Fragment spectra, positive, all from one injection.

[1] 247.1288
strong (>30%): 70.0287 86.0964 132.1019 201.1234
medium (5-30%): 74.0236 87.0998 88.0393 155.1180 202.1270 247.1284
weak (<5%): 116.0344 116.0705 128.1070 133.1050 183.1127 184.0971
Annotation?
Likely formula C10H18N2O5 ([M+H]+, ion C10H19N2O5+). Retention time: 3.9 min. CE 35.
Ranked candidates for C10H18N2O5 [M+H]+: 0.43 beta-Aspartylleucine, CC(C)CC(NC(=O)CC(N)C(=O)O)C(=O)O | 0.03 Asp-Ile, CCC(C)C(NC(=O)C(N)CC(=O)O)C(=O)O | 0.54 none of these
Peak assignments: 70.0287 C3H4NO+ (loss of C7H15NO4) | 74.0236 C2H4NO2+ (loss of C8H15NO3) | 86.0964 C5H12N+ (loss of C5H7NO5) | 88.0393 C3H6NO2+ (loss of C7H13NO3) | 132.1019 C6H14NO2+ (loss of C4H5NO3) | 155.1180 C8H15N2O+ (loss of C2H4O4) | 201.1234 C9H17N2O3+ (loss of CH2O2) | 247.1284 C10H19N2O5+ precursor

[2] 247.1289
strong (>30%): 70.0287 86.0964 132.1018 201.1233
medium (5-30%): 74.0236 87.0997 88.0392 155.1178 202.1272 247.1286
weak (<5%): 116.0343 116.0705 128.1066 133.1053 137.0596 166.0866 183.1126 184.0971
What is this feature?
Likely formula C10H18N2O5 ([M+H]+, ion C10H19N2O5+). Retention time: 3.9 min. CE 35.
Ranked candidates for C10H18N2O5 [M+H]+: 0.43 beta-Aspartylleucine, CC(C)CC(NC(=O)CC(N)C(=O)O)C(=O)O | 0.03 Asp-Ile, CCC(C)C(NC(=O)C(N)CC(=O)O)C(=O)O | 0.54 none of these
Peak assignments: 70.0287 C3H4NO+ (loss of C7H15NO4) | 74.0236 C2H4NO2+ (loss of C8H15NO3) | 86.0964 C5H12N+ (loss of C5H7NO5) | 88.0392 C3H6NO2+ (loss of C7H13NO3) | 132.1018 C6H14NO2+ (loss of C4H5NO3) | 155.1178 C8H15N2O+ (loss of C2H4O4) | 201.1233 C9H17N2O3+ (loss of CH2O2) | 247.1286 C10H19N2O5+ precursor

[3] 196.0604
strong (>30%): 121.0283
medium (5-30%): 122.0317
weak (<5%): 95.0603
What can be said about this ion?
Composition C9H10NO4+; not identified further. Retention time: 3.9 min. CE 35.
Ranked candidates for C9H9NO4 [M+H]+: 0.12 salamidacetic acid, NC(=O)c1ccccc1OCC(=O)O | 0.10 4-Hydroxyhippuric acid, O=C(O)CNC(=O)c1ccc(O)cc1 | 0.06 Salicyluric acid, O=C(O)CNC(=O)c1ccccc1O | 0.04 m-Hydroxyhippuric acid, O=C(O)CNC(=O)c1cccc(O)c1 | 0.68 none of these
Peak assignments: 121.0283 C7H5O2+ (loss of C2H5NO2)

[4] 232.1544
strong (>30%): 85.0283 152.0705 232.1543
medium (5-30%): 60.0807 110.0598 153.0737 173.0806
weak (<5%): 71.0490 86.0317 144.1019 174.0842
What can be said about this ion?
Level 3: CAR 4:0 | C11H21NO4 | [M+H]+. The spectrum gives chain length, not branching or attachment site. Retention time: 3.9 min. CE 35.
Peak assignments: 60.0807 C3H10N+ (loss of C8H12O4) | 85.0283 C4H5O2+ (loss of C7H17NO2) | 110.0598 C6H8NO+ (loss of C5H14O3) | 152.0705 C8H10NO2+ (loss of C3H12O2) | 173.0806 C8H13O4+ (loss of C3H9N) | 232.1543 C11H22NO4+ precursor

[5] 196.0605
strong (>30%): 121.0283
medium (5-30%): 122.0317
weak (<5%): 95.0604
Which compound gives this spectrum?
Composition C9H10NO4+; not identified further. Retention time: 3.9 min. CE 35.
Ranked candidates for C9H9NO4 [M+H]+: 0.12 salamidacetic acid, NC(=O)c1ccccc1OCC(=O)O | 0.10 4-Hydroxyhippuric acid, O=C(O)CNC(=O)c1ccc(O)cc1 | 0.06 Salicyluric acid, O=C(O)CNC(=O)c1ccccc1O | 0.04 m-Hydroxyhippuric acid, O=C(O)CNC(=O)c1cccc(O)c1 | 0.68 none of these
Peak assignments: 121.0283 C7H5O2+ (loss of C2H5NO2)

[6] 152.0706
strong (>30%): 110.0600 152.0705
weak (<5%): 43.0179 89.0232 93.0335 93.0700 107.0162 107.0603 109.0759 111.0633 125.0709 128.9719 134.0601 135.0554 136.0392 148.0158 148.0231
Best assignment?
Composition C8H10NO2+; not identified further. Possibly formed in the source. Retention time: 3.9 min. CE 35.
Peak assignments: 110.0600 C6H8NO+ (loss of C2H2O) | 152.0705 C8H10NO2+ precursor

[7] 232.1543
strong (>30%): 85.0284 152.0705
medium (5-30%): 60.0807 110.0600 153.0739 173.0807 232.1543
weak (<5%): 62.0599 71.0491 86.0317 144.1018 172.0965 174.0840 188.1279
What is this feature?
Level 3: CAR 4:0 | C11H21NO4 | [M+H]+. The spectrum gives chain length, not branching or attachment site. Retention time: 3.9 min. CE 35.
Peak assignments: 60.0807 C3H10N+ (loss of C8H12O4) | 85.0284 C4H5O2+ (loss of C7H17NO2) | 110.0600 C6H8NO+ (loss of C5H14O3) | 152.0705 C8H10NO2+ (loss of C3H12O2) | 173.0807 C8H13O4+ (loss of C3H9N) | 232.1543 C11H22NO4+ precursor

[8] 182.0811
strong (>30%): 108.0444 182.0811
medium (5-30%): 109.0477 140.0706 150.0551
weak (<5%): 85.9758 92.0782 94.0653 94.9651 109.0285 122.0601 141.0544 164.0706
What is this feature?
Composition C9H12NO3+; not identified further. Retention time: 3.9 min. CE 35.
Peak assignments: 108.0444 C6H6NO+ (loss of C3H6O2) | 140.0706 C7H10NO2+ (loss of C2H2O) | 150.0551 C8H8NO2+ (loss of CH4O) | 182.0811 C9H12NO3+ precursor

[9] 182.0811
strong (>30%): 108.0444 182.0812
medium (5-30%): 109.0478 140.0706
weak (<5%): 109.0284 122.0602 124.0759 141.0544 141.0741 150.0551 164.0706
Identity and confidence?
Composition C9H12NO3+; not identified further. Retention time: 3.9 min. CE 35.
Peak assignments: 108.0444 C6H6NO+ (loss of C3H6O2) | 140.0706 C7H10NO2+ (loss of C2H2O) | 150.0551 C8H8NO2+ (loss of CH4O) | 182.0812 C9H12NO3+ precursor

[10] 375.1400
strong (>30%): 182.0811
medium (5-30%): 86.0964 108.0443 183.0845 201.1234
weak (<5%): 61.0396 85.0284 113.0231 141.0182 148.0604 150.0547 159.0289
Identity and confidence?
Composition C15H23N2O9+; not identified further. Class: Organooxygen compounds. Retention time: 3.9 min. CE 35.
Peak assignments: 86.0964 C5H12N+ | 108.0443 C6H6NO+ | 182.0811 C9H12NO3+ (loss of C6H11NO6) | 201.1234 C9H17N2O3+ (loss of C6H6O6)

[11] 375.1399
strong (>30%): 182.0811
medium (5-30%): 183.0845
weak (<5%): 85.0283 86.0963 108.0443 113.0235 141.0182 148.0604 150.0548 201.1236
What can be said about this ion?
Composition C15H23N2O9+; not identified further. Class: Organooxygen compounds. Retention time: 3.9 min. CE 35.
Peak assignments: 108.0443 C6H6NO+ | 182.0811 C9H12NO3+ (loss of C6H11NO6)

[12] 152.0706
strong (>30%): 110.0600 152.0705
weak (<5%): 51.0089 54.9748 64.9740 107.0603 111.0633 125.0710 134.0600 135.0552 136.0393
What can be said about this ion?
Composition C8H10NO2+; not identified further. Possibly formed in the source. Retention time: 3.9 min. CE 35.
Peak assignments: 110.0600 C6H8NO+ (loss of C2H2O) | 152.0705 C8H10NO2+ precursor

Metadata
Instrument: Thermo Orbitrap Exploris 480
This injection: run type: pooled QC; chromatography: Reversed phase; ACQUITY UPLC HSS C18 (100 x 2.1mm,1.8um); material: Urine
Study: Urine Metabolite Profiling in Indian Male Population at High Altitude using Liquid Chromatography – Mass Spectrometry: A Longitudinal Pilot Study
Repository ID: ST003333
